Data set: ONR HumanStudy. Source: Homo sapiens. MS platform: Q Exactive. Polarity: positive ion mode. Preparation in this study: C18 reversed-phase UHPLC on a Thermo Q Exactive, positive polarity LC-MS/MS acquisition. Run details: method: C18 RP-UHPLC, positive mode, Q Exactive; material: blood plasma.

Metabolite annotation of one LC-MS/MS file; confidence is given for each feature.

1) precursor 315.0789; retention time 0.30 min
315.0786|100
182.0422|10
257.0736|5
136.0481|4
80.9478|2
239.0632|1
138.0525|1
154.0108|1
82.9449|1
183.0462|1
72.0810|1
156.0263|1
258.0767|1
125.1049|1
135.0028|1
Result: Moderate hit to EDTA, O=C(O)CN(CCN(CC(=O)O)CC(=O)O)CC(=O)O; C10H16N2O8 as [M+Na]+. The formula is firmer than the structure. Compound class: Organic acids and derivatives / Carboxylic acids and derivatives.
Peak formulas, by exact mass: 72.0810 = C4H10N+; 154.0108 = C4H5NNaO4+; 156.0263 = C4H7NNaO4+; 182.0422 = C6H9NNaO4+; 239.0632 = C8H12N2NaO5+ (loss of C2H4O3); 257.0736 = C8H14N2NaO6+ (loss of C2H2O2); 315.0786 = C10H16N2NaO8+ precursor

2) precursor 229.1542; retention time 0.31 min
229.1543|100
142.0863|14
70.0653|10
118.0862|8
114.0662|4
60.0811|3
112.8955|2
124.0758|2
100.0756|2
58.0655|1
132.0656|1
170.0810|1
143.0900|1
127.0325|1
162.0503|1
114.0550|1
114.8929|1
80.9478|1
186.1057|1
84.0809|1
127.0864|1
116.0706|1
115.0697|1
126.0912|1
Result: Composition C11H21N2O3+; not identified further. Class: Carboxylic acids and derivatives. Estimated probability 0.99.
Ranked candidates: Tmap, CC(C(=O)N1CCCC1C(=O)[O-])[N+](C)(C)C as [M]+ 0.24; C[N+](C)(C)CC(=O)N1CCCCC1C(=O)O as [M]+ (in silico) 0.04; C[N+](C)(C)CCC(=O)N1CCCC1C(=O)O as [M]+ (in silico) 0.03; not listed 0.69
Peak formulas, by exact mass: 58.0655 = C3H8N+; 60.0811 = C3H10N+; 70.0653 = C4H8N+; 84.0809 = C5H10N+; 100.0756 = C5H10NO+; 114.0550 = C5H8NO2+; 118.0862 = C5H12NO2+; 124.0758 = C7H10NO+; 127.0864 = C6H11N2O+; 132.0656 = C5H10NO3+ (loss of C6H11N); 142.0863 = C7H12NO2+ (loss of C4H9NO); 170.0810 = C8H12NO3+ (loss of C3H9N); 229.1543 = C11H21N2O3+ precursor

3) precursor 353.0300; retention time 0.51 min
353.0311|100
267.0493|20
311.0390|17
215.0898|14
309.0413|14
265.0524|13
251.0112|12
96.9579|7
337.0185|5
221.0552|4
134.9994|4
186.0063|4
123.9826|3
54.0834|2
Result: Unassigned.
